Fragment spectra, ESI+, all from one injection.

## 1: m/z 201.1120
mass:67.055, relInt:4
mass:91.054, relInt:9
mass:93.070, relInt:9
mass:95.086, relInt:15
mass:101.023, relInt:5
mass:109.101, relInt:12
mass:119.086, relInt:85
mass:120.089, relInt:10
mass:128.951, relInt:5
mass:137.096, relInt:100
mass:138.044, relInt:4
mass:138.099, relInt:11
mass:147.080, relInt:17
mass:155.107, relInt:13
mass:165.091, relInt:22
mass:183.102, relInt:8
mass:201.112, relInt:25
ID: The ion is C10H17O4+. It comes off at 176 s.
Annotated peaks: 67.055 C5H7+ (C5H10O4 lost) | 91.054 C7H7+ (C3H10O4 lost) | 93.070 C7H9+ (C3H8O4 lost) | 95.086 C7H11+ (C3H6O4 lost) | 101.023 C4H5O3+ (C6H12O lost) | 109.101 C8H13+ (C2H4O4 lost) | 119.086 C9H11+ (CH6O4 lost) | 137.096 C9H13O+ (CH2O2 + H2O lost) | 147.080 C10H11O+ (3 H2O lost) | 155.107 C9H15O2+ (CH2O2 lost) | 165.091 C10H13O2+ (2 H2O lost) | 183.102 C10H15O3+ (H2O lost) | 201.112 C10H17O4+ (precursor)

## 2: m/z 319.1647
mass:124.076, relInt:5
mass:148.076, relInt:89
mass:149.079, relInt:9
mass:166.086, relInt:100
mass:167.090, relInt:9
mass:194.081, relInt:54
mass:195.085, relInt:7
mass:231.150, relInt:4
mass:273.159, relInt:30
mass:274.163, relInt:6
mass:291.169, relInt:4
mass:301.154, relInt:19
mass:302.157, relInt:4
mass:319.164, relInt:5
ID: Likely formula C17H22N2O4 ([M+H]+, ion C17H23N2O4+). It comes off at 178 s.
Annotated peaks: 124.076 C7H10NO+ (C10H13NO3 lost) | 148.076 C9H10NO+ (C8H13NO3 lost) | 166.086 C9H12NO2+ (C8H11NO2 lost) | 194.081 C10H12NO3+ (C7H11NO lost) | 231.150 C14H19N2O+ (C3H4O3 lost) | 273.159 C16H21N2O2+ (CH2O2 lost) | 291.169 C16H23N2O3+ (CO lost) | 301.154 C17H21N2O3+ (H2O lost) | 319.164 C17H23N2O4+ (precursor)

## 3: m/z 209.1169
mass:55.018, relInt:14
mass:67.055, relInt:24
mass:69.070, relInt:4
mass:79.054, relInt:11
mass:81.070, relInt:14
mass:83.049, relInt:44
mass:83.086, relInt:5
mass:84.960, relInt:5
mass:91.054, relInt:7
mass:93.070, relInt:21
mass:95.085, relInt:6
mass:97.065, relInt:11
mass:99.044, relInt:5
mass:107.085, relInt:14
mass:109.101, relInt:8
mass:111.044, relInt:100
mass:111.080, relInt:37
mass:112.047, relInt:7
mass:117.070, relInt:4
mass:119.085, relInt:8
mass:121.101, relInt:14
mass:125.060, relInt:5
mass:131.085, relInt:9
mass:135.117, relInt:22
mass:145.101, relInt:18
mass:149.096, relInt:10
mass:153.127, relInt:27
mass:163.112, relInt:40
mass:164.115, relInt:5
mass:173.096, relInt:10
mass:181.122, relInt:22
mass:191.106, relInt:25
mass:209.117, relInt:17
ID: The ion is C12H17O3+. It comes off at 178 s.
Annotated peaks: 55.018 C3H3O+ (C9H14O2 lost) | 67.055 C5H7+ (C7H10O3 lost) | 69.070 C5H9+ (C7H8O3 lost) | 79.054 C6H7+ (C6H10O3 lost) | 81.070 C6H9+ (C6H8O3 lost) | 83.049 C5H7O+ (C7H10O2 lost) | 83.086 C6H11+ (C6H6O3 lost) | 91.054 C7H7+ (C5H10O3 lost) | 93.070 C7H9+ (C5H8O3 lost) | 95.085 C7H11+ (C5H6O3 lost) | 97.065 C6H9O+ (C6H8O2 lost) | 99.044 C5H7O2+ (C7H10O lost) | 107.085 C8H11+ (C4H6O3 lost) | 109.101 C8H13+ (C4H4O3 lost) | 111.044 C6H7O2+ (C6H10O lost) | 111.080 C7H11O+ (C5H6O2 lost) | 117.070 C9H9+ (C3H8O3 lost) | 119.085 C9H11+ (C3H6O3 lost) | 125.060 C7H9O2+ (C5H8O lost) | 131.085 C10H11+ (C2H6O3 lost) | 135.117 C10H15+ (C2H2O3 lost) | 145.101 C11H13+ (CH2O2 + H2O lost) | 149.096 C10H13O+ (C2H4O2 lost) | 153.127 C10H17O+ (C2O2 lost) | 163.112 C11H15O+ (CH2O2 lost) | 173.096 C12H13O+ (2 H2O lost) | 181.122 C11H17O2+ (CO lost) | 191.106 C12H15O2+ (H2O lost) | 209.117 C12H17O3+ (precursor)

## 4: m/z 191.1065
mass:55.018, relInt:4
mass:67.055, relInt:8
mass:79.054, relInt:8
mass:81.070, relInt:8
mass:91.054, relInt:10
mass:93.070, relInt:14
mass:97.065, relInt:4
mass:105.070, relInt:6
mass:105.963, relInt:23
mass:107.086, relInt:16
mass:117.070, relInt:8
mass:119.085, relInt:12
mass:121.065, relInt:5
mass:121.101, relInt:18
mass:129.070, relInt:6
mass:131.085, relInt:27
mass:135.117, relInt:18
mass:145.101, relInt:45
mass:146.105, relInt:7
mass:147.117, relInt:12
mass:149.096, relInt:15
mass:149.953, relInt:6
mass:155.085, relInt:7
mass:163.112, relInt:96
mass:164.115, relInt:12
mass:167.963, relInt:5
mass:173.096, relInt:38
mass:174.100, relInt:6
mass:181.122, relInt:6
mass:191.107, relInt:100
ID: The ion is C12H15O2+. Co-elutes with scan 3, which gives this ion as a fragment: possibly formed in the source. It comes off at 178 s.
Annotated peaks: 55.018 C3H3O+ (C9H12O lost) | 67.055 C5H7+ (C7H8O2 lost) | 79.054 C6H7+ (C6H8O2 lost) | 81.070 C6H9+ (C6H6O2 lost) | 91.054 C7H7+ (C5H8O2 lost) | 93.070 C7H9+ (C5H6O2 lost) | 97.065 C6H9O+ (C6H6O lost) | 105.070 C8H9+ (C4H6O2 lost) | 107.086 C8H11+ (C4H4O2 lost) | 117.070 C9H9+ (C3H6O2 lost) | 119.085 C9H11+ (C3H4O2 lost) | 121.065 C8H9O+ (C4H6O lost) | 129.070 C10H9+ (C2H6O2 lost) | 131.085 C10H11+ (C2H4O2 lost) | 135.117 C10H15+ (C2O2 lost) | 145.101 C11H13+ (CH2O2 lost) | 147.117 C11H15+ (CO2 lost) | 149.096 C10H13O+ (C2H2O lost) | 155.085 C12H11+ (2 H2O lost) | 163.112 C11H15O+ (CO lost) | 173.096 C12H13O+ (H2O lost) | 191.107 C12H15O2+ (precursor)

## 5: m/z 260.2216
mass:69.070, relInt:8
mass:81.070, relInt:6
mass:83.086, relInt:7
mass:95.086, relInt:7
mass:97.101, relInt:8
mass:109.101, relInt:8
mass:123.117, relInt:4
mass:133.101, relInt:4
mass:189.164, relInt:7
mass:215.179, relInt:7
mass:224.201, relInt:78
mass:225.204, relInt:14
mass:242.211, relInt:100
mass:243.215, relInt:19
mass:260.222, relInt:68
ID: Likely formula C14H29NO3 ([M+H]+, ion C14H30NO3+). It comes off at 179 s.
Annotated peaks: 69.070 C5H9+ (C9H21NO3 lost) | 81.070 C6H9+ (C8H21NO3 lost) | 83.086 C6H11+ (C8H19NO3 lost) | 95.086 C7H11+ (C7H19NO3 lost) | 97.101 C7H13+ (C7H17NO3 lost) | 109.101 C8H13+ (C6H17NO3 lost) | 123.117 C9H15+ (C5H15NO3 lost) | 133.101 C10H13+ (C4H17NO3 lost) | 189.164 C14H21+ (H9NO3 lost) | 224.201 C14H26NO+ (2 H2O lost) | 242.211 C14H28NO2+ (H2O lost) | 260.222 C14H30NO3+ (precursor)

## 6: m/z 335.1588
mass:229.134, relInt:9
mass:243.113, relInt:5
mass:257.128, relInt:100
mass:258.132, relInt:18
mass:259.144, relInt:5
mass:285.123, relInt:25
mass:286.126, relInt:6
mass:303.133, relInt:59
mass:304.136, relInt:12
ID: Likely formula C17H22N2O5 ([M+H]+, ion C17H23N2O5+). It comes off at 180 s.
Annotated peaks: 229.134 C14H17N2O+ (C3H6O4 lost) | 243.113 C14H15N2O2+ (C3H8O3 lost) | 257.128 C15H17N2O2+ (C2H6O3 lost) | 259.144 C15H19N2O2+ (C2H4O3 lost) | 285.123 C16H17N2O3+ (CH6O2 lost) | 303.133 C16H19N2O4+ (CH4O lost)

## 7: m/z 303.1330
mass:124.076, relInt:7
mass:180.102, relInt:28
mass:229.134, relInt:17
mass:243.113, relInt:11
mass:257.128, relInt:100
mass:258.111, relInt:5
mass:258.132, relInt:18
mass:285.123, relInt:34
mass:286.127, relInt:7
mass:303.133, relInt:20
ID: The ion is C16H19N2O4+. May be an in-source fragment of scan 6. It comes off at 180 s.
Annotated peaks: 124.076 C7H10NO+ (C9H9NO3 lost) | 180.102 C10H14NO2+ (C6H5NO2 lost) | 229.134 C14H17N2O+ (C2H2O3 lost) | 243.113 C14H15N2O2+ (C2H4O2 lost) | 257.128 C15H17N2O2+ (CH2O2 lost) | 258.111 C15H16NO3+ (CH3NO lost) | 285.123 C16H17N2O3+ (H2O lost) | 303.133 C16H19N2O4+ (precursor)

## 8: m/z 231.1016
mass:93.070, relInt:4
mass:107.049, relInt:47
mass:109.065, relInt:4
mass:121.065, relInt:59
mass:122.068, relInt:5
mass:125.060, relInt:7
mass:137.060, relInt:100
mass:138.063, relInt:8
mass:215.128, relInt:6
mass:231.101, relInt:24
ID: Putatively Dihydroresveratrol (C14H14O3, [M+H]+): c1(O)cc(O)cc(CCc2ccc(O)cc2)c1. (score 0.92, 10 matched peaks). It comes off at 181 s.
Annotated peaks: 93.070 C7H9+ (C7H6O3 lost) | 107.049 C7H7O+ hydroxybenzyl | 109.065 C7H9O+ (C7H6O2 lost) | 121.065 C8H9O+ (C6H6O2 lost) | 125.060 C7H9O2+ (C7H6O lost) | 137.060 C8H9O2+ (C6H6O lost) | 231.101 C14H15O3+ (precursor)

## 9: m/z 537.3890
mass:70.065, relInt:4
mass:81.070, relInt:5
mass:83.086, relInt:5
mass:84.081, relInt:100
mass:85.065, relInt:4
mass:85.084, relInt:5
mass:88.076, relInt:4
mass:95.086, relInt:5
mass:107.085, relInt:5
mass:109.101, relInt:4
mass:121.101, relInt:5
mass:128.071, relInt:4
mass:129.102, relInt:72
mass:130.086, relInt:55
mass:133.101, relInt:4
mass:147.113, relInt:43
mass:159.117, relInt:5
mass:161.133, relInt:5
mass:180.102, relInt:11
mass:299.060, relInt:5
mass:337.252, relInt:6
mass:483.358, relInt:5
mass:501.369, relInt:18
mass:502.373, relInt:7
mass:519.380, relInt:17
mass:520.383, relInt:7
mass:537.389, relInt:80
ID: Likely formula C30H52N2O6 ([M+H]+, ion C30H53N2O6+). It comes off at 182 s.
Candidates for C30H52N2O6 [M+H]+, with the chance of each: Lys-bMCA, CC(CCC(=O)NC(CCCCN)C(=O)O)C1CCC2C3C(O)C(O)C4CC(O)CCC4(C)C3CCC12C (in silico), p=7% | Lys-CA, CC(CCC(=O)NC(CCCCN)C(=O)O)C1CCC2C3C(O)CC4CC(O)CCC4(C)C3CC(O)C12C, p=5% | none of these, p=88%
Annotated peaks: 70.065 C4H8N+ | 81.070 C6H9+ | 83.086 C6H11+ | 84.081 C5H10N+ | 85.065 C5H9O+ | 88.076 C4H10NO+ | 95.086 C7H11+ | 107.085 C8H11+ | 109.101 C8H13+ | 128.071 C6H10NO2+ | 129.102 C6H13N2O+ | 130.086 C6H12NO2+ | 133.101 C10H13+ | 147.113 C6H15N2O2+ | 159.117 C12H15+ | 161.133 C12H17+ | 180.102 C10H14NO2+ | 483.358 C30H47N2O3+ (3 H2O lost) | 501.369 C30H49N2O4+ (2 H2O lost) | 519.380 C30H51N2O5+ (H2O lost) | 537.389 C30H53N2O6+ (precursor)

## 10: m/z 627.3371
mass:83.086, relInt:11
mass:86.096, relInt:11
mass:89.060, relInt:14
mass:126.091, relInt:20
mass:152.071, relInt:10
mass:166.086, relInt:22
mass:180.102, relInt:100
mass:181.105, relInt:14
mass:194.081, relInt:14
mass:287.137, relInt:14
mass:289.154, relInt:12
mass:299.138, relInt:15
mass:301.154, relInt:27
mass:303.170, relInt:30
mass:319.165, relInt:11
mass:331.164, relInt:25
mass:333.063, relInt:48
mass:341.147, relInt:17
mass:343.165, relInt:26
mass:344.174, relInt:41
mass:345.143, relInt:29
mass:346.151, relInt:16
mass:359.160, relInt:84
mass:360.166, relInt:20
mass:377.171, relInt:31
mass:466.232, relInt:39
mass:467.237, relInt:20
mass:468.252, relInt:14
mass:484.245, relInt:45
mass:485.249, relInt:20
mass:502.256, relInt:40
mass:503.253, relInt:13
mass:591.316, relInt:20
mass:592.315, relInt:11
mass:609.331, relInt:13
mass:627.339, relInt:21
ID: Likely formula C33H46N4O8 ([M+H]+, ion C33H47N4O8+). Likely class: Tetrapyrroles and derivatives. It comes off at 183 s.
Annotated peaks: 83.086 C6H11+ | 86.096 C5H12N+ | 126.091 C7H12NO+ | 152.071 C8H10NO2+ | 166.086 C9H12NO2+ | 180.102 C10H14NO2+ | 194.081 C10H12NO3+ | 289.154 C16H21N2O3+ | 299.138 C17H19N2O3+ | 301.154 C17H21N2O3+ | 303.170 C17H23N2O3+ | 319.165 C17H23N2O4+ | 331.164 C18H23N2O4+ | 343.165 C19H23N2O4+ | 344.174 C22H22N3O+ | 346.151 C15H24NO8+ | 359.160 C19H23N2O5+ | 377.171 C19H25N2O6+ | 466.232 C26H32N3O5+ (C7H15NO3 lost) | 467.237 C23H35N2O8+ (C10H12N2 lost) | 591.316 C33H43N4O6+ (2 H2O lost) | 609.331 C33H45N4O7+ (H2O lost) | 627.339 C33H47N4O8+ (precursor)

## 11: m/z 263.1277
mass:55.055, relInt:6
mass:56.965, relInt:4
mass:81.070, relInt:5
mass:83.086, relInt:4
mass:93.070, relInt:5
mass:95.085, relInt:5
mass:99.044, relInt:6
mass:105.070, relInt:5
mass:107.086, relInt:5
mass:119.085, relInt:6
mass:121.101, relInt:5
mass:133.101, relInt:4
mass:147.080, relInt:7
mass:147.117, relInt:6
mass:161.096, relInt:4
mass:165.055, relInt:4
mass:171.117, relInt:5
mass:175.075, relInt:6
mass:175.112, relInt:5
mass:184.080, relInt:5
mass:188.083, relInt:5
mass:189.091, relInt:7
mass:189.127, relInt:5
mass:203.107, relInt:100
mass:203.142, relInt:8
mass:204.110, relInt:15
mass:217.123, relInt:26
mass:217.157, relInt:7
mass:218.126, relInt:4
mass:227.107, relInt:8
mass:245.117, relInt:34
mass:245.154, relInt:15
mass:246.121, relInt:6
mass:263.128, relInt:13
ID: The ion is C15H19O4+. It comes off at 184 s.
Annotated peaks: 55.055 C4H7+ | 81.070 C6H9+ (C9H10O4 lost) | 83.086 C6H11+ (C9H8O4 lost) | 93.070 C7H9+ (C8H10O4 lost) | 95.085 C7H11+ (C8H8O4 lost) | 99.044 C5H7O2+ (C10H12O2 lost) | 105.070 C8H9+ (C7H10O4 lost) | 107.086 C8H11+ (C7H8O4 lost) | 119.085 C9H11+ (C6H8O4 lost) | 133.101 C10H13+ (C5H6O4 lost) | 147.080 C10H11O+ (C5H8O3 lost) | 147.117 C11H15+ (C4H4O4 lost) | 161.096 C11H13O+ (C4H6O3 lost) | 165.055 C9H9O3+ (C6H10O lost) | 171.117 C13H15+ (C2H4O4 lost) | 175.075 C11H11O2+ (C4H8O2 lost) | 175.112 C12H15O+ (C3H4O3 lost) | 189.091 C12H13O2+ (C3H6O2 lost) | 189.127 C13H17O+ (C2H2O3 lost) | 203.107 C13H15O2+ (C2H4O2 lost) | 217.123 C14H17O2+ (CH2O2 lost) | 227.107 C15H15O2+ (2 H2O lost) | 245.117 C15H17O3+ (H2O lost) | 263.128 C15H19O4+ (precursor)

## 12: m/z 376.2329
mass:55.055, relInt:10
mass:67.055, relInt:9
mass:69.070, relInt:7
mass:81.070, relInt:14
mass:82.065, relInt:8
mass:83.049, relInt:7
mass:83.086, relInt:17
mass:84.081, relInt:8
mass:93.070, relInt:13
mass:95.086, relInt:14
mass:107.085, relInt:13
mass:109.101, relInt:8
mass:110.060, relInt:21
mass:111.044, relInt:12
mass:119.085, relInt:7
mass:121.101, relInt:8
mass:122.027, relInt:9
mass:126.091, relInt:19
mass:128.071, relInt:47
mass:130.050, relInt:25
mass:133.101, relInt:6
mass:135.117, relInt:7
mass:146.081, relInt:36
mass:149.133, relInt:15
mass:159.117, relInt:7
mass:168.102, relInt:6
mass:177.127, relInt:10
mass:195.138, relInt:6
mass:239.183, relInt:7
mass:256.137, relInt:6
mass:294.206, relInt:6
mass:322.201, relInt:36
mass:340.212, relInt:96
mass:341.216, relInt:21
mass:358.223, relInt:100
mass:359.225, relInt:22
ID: Likely formula C18H33NO7 ([M+H]+, ion C18H34NO7+). It comes off at 185 s.
Annotated peaks: 55.055 C4H7+ | 67.055 C5H7+ | 69.070 C5H9+ | 81.070 C6H9+ | 82.065 C5H8N+ | 83.049 C5H7O+ | 83.086 C6H11+ | 84.081 C5H10N+ | 93.070 C7H9+ | 95.086 C7H11+ | 107.085 C8H11+ | 109.101 C8H13+ | 110.060 C6H8NO+ | 111.044 C6H7O2+ | 119.085 C9H11+ | 126.091 C7H12NO+ | 128.071 C6H10NO2+ | 130.050 C5H8NO3+ | 133.101 C10H13+ | 135.117 C10H15+ | 146.081 C6H12NO3+ | 149.133 C11H17+ | 159.117 C12H15+ | 168.102 C9H14NO2+ | 177.127 C12H17O+ (C6H17NO6 lost) | 195.138 C12H19O2+ (C6H15NO5 lost) | 294.206 C17H28NO3+ (CH6O4 lost) | 322.201 C18H28NO4+ (3 H2O lost) | 340.212 C18H30NO5+ (2 H2O lost) | 358.223 C18H32NO6+ (H2O lost)

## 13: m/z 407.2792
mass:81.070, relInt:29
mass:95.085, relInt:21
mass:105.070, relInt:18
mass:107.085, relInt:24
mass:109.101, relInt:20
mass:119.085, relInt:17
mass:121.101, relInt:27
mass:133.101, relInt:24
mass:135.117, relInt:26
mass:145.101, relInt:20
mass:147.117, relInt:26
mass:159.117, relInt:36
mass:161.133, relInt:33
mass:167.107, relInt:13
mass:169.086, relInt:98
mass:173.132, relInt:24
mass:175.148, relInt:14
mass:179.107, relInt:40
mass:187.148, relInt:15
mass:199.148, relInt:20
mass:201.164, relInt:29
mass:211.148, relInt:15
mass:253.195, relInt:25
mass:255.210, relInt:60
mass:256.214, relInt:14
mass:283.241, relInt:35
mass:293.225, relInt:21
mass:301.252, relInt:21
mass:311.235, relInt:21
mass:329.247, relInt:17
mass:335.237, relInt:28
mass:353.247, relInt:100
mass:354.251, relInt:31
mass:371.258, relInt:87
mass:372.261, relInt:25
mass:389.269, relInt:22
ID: Likely formula C24H38O5 ([M+H]+, ion C24H39O5+). Likely class: Steroids and steroid derivatives. It comes off at 191 s.
Annotated peaks: 81.070 C6H9+ | 95.085 C7H11+ | 105.070 C8H9+ | 107.085 C8H11+ | 109.101 C8H13+ | 119.085 C9H11+ | 133.101 C10H13+ | 135.117 C10H15+ | 145.101 C11H13+ | 147.117 C11H15+ | 159.117 C12H15+ | 161.133 C12H17+ | 167.107 C10H15O2+ | 169.086 C9H13O3+ | 173.132 C13H17+ | 175.148 C13H19+ | 179.107 C11H15O2+ | 187.148 C14H19+ | 199.148 C15H19+ | 201.164 C15H21+ | 211.148 C16H19+ (C8H20O5 lost) | 255.210 C19H27+ (C5H12O5 lost) | 283.241 C21H31+ (C3H8O5 lost) | 293.225 C22H29+ (C2H10O5 lost) | 301.252 C21H33O+ (C3H6O4 lost) | 311.235 C22H31O+ (C2H8O4 lost) | 329.247 C22H33O2+ (C2H6O3 lost) | 335.237 C24H31O+ (H8O4 lost) | 353.247 C24H33O2+ (3 H2O lost) | 371.258 C24H35O3+ (2 H2O lost) | 389.269 C24H37O4+ (H2O lost)

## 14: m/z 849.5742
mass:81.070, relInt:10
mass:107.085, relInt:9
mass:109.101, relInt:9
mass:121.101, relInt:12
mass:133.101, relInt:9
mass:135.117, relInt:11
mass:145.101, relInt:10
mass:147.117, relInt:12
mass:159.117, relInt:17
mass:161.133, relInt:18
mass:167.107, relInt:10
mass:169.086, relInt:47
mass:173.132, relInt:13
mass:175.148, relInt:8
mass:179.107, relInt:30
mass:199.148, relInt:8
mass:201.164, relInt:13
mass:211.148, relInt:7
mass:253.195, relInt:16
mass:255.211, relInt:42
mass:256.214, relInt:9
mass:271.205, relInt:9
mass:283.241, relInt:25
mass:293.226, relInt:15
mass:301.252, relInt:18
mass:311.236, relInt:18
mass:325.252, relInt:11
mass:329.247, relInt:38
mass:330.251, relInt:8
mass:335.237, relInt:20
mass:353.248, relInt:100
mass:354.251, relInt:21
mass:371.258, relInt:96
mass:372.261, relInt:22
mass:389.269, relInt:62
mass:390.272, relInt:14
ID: The ion is C48H81O12+. It comes off at 191 s.
Annotated peaks: 81.070 C6H9+ | 107.085 C8H11+ | 109.101 C8H13+ | 133.101 C10H13+ | 135.117 C10H15+ | 145.101 C11H13+ | 147.117 C11H15+ | 159.117 C12H15+ | 161.133 C12H17+ | 167.107 C10H15O2+ | 169.086 C9H13O3+ | 173.132 C13H17+ | 175.148 C13H19+ | 179.107 C11H15O2+ | 199.148 C15H19+ | 201.164 C15H21+ | 211.148 C16H19+ | 253.195 C19H25+ | 255.211 C19H27+ | 271.205 C19H27O+ | 283.241 C21H31+ | 293.226 C22H29+ | 301.252 C21H33O+ | 311.236 C22H31O+ | 325.252 C23H33O+ | 329.247 C22H33O2+ | 335.237 C24H31O+ | 353.248 C24H33O2+ | 371.258 C24H35O3+ | 389.269 C24H37O4+

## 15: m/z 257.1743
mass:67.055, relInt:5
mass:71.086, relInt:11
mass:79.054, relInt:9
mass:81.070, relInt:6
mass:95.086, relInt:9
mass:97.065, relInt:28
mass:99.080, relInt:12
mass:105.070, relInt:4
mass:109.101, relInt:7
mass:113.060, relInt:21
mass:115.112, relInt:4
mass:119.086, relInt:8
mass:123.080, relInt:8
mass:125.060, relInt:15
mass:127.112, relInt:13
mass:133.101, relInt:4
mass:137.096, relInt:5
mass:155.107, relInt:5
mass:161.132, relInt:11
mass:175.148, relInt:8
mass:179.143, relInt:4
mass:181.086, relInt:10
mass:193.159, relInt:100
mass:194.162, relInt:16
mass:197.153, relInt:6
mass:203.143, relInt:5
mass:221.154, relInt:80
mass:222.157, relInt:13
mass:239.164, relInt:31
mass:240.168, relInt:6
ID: Likely formula C14H24O4 ([M+H]+, ion C14H25O4+). It comes off at 192 s.
Annotated peaks: 67.055 C5H7+ (C9H18O4 lost) | 71.086 C5H11+ (C9H14O4 lost) | 79.054 C6H7+ (C8H18O4 lost) | 81.070 C6H9+ (C8H16O4 lost) | 95.086 C7H11+ (C7H14O4 lost) | 97.065 C6H9O+ (C8H16O3 lost) | 99.080 C6H11O+ (C8H14O3 lost) | 105.070 C8H9+ (C6H16O4 lost) | 109.101 C8H13+ (C6H12O4 lost) | 113.060 C6H9O2+ (C8H16O2 lost) | 115.112 C7H15O+ (C7H10O3 lost) | 119.086 C9H11+ (C5H14O4 lost) | 123.080 C8H11O+ (C6H14O3 lost) | 125.060 C7H9O2+ (C7H16O2 lost) | 127.112 C8H15O+ (C6H10O3 lost) | 133.101 C10H13+ (C4H12O4 lost) | 137.096 C9H13O+ (C5H12O3 lost) | 155.107 C9H15O2+ (C5H10O2 lost) | 161.132 C12H17+ (C2H8O4 lost) | 175.148 C13H19+ (CH6O4 lost) | 179.143 C12H19O+ (C2H6O3 lost) | 193.159 C13H21O+ (CH2O2 + H2O lost) | 197.153 C12H21O2+ (C2H4O2 lost) | 203.143 C14H19O+ (3 H2O lost) | 221.154 C14H21O2+ (2 H2O lost) | 239.164 C14H23O3+ (H2O lost)

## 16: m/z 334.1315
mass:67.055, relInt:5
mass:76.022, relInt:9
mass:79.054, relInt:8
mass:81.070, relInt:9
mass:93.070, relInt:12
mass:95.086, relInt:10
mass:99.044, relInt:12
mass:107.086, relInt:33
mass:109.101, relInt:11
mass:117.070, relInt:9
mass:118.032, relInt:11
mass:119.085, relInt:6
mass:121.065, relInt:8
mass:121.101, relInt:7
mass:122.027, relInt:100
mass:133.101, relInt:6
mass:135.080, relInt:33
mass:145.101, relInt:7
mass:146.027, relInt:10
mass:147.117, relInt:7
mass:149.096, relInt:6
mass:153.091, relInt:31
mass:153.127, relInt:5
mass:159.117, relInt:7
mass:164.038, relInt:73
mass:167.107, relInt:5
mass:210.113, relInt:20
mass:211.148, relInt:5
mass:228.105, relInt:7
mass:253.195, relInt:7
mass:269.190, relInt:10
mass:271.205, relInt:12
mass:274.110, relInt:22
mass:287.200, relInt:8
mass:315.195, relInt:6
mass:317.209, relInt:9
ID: Likely formula C14H23NO6S ([M+H]+, ion C14H24NO6S+). Likely class: Carboxylic acids and derivatives. It comes off at 193 s.
Candidates for C14H23NO6S [M+H]+, with the chance of each: CC(=O)NC(CSC1CC(=O)OC1CCCCCO)C(=O)O, p=8% | CCCCC(O)C1OC(=O)CC1SCC(NC(C)=O)C(=O)O (in silico), p=3% | none of these, p=89%
Annotated peaks: 67.055 C5H7+ | 76.022 C2H6NS+ | 79.054 C6H7+ | 81.070 C6H9+ | 93.070 C7H9+ | 95.086 C7H11+ | 99.044 C5H7O2+ | 107.086 C8H11+ | 109.101 C8H13+ | 117.070 C9H9+ | 118.032 C4H8NOS+ | 119.085 C9H11+ | 121.065 C8H9O+ | 122.027 C3H8NO2S+ | 133.101 C10H13+ | 135.080 C9H11O+ (C5H13NO5S lost) | 145.101 C11H13+ (C3H11NO6S lost) | 146.027 C5H8NO2S+ (C9H16O4 lost) | 147.117 C11H15+ (C3H9NO6S lost) | 149.096 C10H13O+ (C4H11NO5S lost) | 153.091 C9H13O2+ (C5H11NO4S lost) | 153.127 C10H17O+ (C4H7NO5S lost) | 159.117 C12H15+ (C2H9NO6S lost) | 164.038 C5H10NO3S+ (C9H14O3 lost) | 167.107 C10H15O2+ (C4H9NO4S lost) | 210.113 C11H16NO3+ (C3H8O3S lost) | 228.105 C11H18NO2S+ (C3H6O4 lost) | 274.110 C12H20NO4S+ (C2H4O2 lost)

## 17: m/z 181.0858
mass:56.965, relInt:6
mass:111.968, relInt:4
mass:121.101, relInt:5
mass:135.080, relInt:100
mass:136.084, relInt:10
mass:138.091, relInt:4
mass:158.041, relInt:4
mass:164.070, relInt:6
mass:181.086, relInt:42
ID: Likely formula C10H12O3 ([M+H]+, ion C10H13O3+). It comes off at 193 s.
Annotated peaks: 135.080 C9H11O+ (CH2O2 lost) | 181.086 C10H13O3+ (precursor)

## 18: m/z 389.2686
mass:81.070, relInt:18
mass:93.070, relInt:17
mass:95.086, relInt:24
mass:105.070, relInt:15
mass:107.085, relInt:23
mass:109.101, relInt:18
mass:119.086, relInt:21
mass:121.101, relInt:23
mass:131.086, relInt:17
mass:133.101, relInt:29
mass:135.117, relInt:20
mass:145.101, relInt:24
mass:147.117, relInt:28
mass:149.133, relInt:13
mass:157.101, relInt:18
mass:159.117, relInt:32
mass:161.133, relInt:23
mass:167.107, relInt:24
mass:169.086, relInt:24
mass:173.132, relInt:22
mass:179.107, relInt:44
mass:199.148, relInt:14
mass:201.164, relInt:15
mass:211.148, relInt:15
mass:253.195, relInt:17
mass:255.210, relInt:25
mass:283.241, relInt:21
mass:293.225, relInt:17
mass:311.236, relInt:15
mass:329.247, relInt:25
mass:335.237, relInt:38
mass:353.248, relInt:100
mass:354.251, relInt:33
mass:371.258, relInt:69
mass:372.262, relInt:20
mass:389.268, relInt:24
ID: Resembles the [M+H-H2O]+ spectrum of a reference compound (CC(C(O)CC(=O)O)C1CCC2C3C(O)CC4CC(O)CCC4(C)C3CCC12C, m/z 391.2843); the precursor differs by -H2. Ion formula C24H37O4+. The formula is firmer than the structure. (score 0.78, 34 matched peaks) Possibly an in-source product of scan 13. It comes off at 193 s.
Annotated peaks: 93.070 C7H9+ | 95.086 C7H11+ | 105.070 C8H9+ | 107.085 C8H11+ | 109.101 C8H13+ | 119.086 C9H11+ | 131.086 C10H11+ | 133.101 C10H13+ | 135.117 C10H15+ | 145.101 C11H13+ | 147.117 C11H15+ | 149.133 C11H17+ | 157.101 C12H13+ | 159.117 C12H15+ | 161.133 C12H17+ | 167.107 C10H15O2+ | 169.086 C9H13O3+ | 173.132 C13H17+ | 179.107 C11H15O2+ | 199.148 C15H19+ (C9H18O4 lost) | 201.164 C15H21+ (C9H16O4 lost) | 211.148 C16H19+ (C8H18O4 lost) | 253.195 C19H25+ (C5H12O4 lost) | 255.210 C19H27+ (C5H10O4 lost) | 283.241 C21H31+ (C3H6O4 lost) | 293.225 C22H29+ (C2H8O4 lost) | 311.236 C22H31O+ (C2H6O3 lost) | 335.237 C24H31O+ (3 H2O lost) | 353.248 C24H33O2+ (2 H2O lost) | 371.258 C24H35O3+ (H2O lost) | 389.268 C24H37O4+ (precursor)

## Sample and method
Organism: Rattus norvegicus
Mass spectrometer: Q Exactive
Run details: material: feces
Data set: ONR RatStudy
Tags: Sleep Deprivation
